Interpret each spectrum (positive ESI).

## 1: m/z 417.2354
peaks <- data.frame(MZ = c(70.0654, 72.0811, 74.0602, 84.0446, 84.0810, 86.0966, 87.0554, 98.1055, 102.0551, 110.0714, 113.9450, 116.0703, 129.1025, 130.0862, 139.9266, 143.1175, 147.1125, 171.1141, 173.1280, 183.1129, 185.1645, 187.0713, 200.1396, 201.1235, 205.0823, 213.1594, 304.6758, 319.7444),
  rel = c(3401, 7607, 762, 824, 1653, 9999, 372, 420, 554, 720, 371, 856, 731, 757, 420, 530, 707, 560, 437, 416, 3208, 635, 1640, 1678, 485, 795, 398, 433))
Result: Ion C18H33N4O7+, likely [M+H]+ of C18H32N4O7; structure open. Elutes at 0.7 min.

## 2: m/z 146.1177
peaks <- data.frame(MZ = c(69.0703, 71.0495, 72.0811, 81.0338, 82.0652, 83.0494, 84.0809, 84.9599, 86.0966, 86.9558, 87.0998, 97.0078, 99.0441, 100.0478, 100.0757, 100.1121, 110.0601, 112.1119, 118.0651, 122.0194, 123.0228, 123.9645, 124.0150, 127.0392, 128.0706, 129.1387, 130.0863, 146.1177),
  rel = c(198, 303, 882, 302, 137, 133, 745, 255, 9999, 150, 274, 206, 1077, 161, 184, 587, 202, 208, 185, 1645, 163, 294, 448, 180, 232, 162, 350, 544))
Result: Composition C7H16NO2+; not identified further. Elutes at 0.7 min.

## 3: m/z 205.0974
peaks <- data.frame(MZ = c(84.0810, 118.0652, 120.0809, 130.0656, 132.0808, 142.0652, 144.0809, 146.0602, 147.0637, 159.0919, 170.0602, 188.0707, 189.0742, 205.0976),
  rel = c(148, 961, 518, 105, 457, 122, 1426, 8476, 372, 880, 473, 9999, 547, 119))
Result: [M+H]+, C11H12N2O2, NC(Cc1c[nH]c2ccccc12)C(=O)O, Tryptophan [level 2] Alternative with the same formula: O=C(O)CNCc1c[nH]c2ccccc12. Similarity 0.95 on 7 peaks. Elutes at 0.8 min.

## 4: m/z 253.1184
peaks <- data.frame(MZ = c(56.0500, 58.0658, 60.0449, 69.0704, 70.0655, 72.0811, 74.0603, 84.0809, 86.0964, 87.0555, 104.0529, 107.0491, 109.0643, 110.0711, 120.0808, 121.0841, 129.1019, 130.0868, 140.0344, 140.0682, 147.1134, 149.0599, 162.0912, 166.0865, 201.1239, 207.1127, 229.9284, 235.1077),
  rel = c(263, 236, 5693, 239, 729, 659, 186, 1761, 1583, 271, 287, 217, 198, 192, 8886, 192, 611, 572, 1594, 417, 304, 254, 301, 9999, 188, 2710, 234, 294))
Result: Level 2: Ser-phe | C12H16N2O4 | [M+H]+ | C(N)(CO)C(=O)NC(Cc1ccccc1)C(=O)O. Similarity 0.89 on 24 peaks. Elutes at 0.8 min.

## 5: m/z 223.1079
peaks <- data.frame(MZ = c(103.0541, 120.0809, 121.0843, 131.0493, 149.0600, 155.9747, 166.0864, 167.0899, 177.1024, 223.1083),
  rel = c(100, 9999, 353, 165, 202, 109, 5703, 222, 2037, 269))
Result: Neutral formula C11H14N2O3 ([M+H]+); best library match Glycyl-L-phenylalanine, SMILES C(=O)(CN)NC(Cc1ccccc1)C(=O)O. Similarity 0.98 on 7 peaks. Elutes at 0.8 min.

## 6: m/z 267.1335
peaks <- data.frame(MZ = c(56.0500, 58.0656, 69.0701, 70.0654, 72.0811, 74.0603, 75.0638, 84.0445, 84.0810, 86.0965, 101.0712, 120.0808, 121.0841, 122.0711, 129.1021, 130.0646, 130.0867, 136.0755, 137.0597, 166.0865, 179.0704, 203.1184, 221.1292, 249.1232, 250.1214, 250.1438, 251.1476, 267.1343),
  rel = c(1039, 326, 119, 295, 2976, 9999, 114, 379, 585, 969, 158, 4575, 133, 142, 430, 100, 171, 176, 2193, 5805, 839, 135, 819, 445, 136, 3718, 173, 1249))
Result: [M+H]+ of H-Thr-Phe-OH (C13H18N2O4); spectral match. O=C(NC(Cc1ccccc1)C(=O)O)C(N)C(C)O. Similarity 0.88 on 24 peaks. Elutes at 0.9 min.

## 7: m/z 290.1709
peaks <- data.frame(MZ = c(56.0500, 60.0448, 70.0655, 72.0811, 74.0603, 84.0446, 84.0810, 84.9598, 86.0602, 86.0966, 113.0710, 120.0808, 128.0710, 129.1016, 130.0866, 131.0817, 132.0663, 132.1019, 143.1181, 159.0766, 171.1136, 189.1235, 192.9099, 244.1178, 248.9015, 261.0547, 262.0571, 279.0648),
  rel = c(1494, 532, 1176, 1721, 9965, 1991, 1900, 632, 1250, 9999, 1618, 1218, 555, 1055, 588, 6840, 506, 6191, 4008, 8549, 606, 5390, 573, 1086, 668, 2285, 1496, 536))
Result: Ion C12H24N3O5+, likely [M+H]+ of C12H23N3O5; structure open. Likely class: Carboxylic acids and derivatives. Elutes at 0.9 min.
Chance of each structure for C12H23N3O5 [M+H]+: Thr-Gly-Leu, CC(C)CC(NC(=O)CNC(=O)C(N)C(C)O)C(=O)O (0.29); Thr-Gly-Ile, CCC(C)C(NC(=O)CNC(=O)C(N)C(C)O)C(=O)O (0.13); not listed (0.58)

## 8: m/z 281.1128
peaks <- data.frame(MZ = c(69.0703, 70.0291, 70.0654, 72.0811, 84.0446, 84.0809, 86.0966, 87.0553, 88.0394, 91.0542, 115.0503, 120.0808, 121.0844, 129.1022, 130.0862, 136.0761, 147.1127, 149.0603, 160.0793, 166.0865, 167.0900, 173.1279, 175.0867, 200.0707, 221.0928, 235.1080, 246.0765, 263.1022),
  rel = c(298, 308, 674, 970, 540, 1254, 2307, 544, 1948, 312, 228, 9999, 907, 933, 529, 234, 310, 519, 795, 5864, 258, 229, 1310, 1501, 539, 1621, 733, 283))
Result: C13H16N2O5, [M+H]+: Asp-Phe or an isomer (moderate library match). NC(CC(=O)O)C(=O)NC(Cc1ccccc1)C(=O)O. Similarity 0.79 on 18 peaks. Elutes at 1.0 min.

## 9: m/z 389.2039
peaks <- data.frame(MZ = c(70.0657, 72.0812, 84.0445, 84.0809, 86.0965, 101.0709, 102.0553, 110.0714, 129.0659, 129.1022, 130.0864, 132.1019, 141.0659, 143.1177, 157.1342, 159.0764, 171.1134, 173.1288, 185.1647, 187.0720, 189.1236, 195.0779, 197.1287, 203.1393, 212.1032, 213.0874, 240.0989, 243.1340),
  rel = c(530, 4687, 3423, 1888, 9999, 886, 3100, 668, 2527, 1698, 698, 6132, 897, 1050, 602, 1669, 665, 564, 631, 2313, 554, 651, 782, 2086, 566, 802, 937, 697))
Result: Ion C16H29N4O7+, likely [M+H]+ of C16H28N4O7; structure open. Elutes at 1.1 min.
Chance of each structure for C16H28N4O7 [M+H]+: Gln-Glu-Ile, CCC(C)C(NC(=O)C(CCC(=O)O)NC(=O)C(N)CCC(N)=O)C(=O)O (0.06); Glu-Gln-Ile, CCC(C)C(NC(=O)C(CCC(N)=O)NC(=O)C(N)CCC(=O)O)C(=O)O (0.04); not listed (0.90)

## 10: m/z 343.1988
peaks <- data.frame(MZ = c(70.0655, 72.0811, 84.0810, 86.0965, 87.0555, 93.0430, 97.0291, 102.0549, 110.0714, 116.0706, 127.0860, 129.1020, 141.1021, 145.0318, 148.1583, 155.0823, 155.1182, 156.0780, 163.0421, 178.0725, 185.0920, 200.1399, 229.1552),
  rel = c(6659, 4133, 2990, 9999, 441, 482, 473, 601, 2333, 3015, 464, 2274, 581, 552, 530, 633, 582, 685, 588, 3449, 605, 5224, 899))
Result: Ion C15H27N4O5+, likely [M+H]+ of C15H26N4O5; structure open. Elutes at 1.1 min.

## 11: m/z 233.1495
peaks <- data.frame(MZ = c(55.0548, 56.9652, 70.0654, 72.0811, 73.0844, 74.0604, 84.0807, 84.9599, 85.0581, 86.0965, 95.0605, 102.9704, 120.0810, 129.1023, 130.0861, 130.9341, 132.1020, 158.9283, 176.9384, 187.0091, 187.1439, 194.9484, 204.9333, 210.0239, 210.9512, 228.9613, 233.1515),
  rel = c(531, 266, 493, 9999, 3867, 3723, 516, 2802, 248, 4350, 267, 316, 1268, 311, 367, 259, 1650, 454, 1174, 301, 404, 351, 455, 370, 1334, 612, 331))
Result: Composition C10H21N2O4+; not identified further. Elutes at 1.1 min.

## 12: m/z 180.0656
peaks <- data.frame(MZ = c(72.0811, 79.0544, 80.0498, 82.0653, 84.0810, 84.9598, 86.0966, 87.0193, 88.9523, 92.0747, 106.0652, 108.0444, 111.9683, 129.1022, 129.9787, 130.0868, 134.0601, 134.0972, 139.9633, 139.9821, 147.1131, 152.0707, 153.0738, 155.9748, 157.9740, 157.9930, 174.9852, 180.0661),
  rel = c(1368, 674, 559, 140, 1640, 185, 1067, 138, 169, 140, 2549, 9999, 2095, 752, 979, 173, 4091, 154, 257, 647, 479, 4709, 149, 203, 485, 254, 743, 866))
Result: Composition C9H10NO3+; not identified further. Elutes at 1.2 min.
Chance of each structure: 2-[2-formyl-5-(hydroxymethyl)pyrrol-1-yl]propanoic acid, CC(C(=O)O)n1c(C=O)ccc1CO as [M+H-H2O]+ (in silico) (0.08); CC1C(=O)OCc2ccc(C=O)n21 as [M+H]+ (0.04); not listed (0.88)
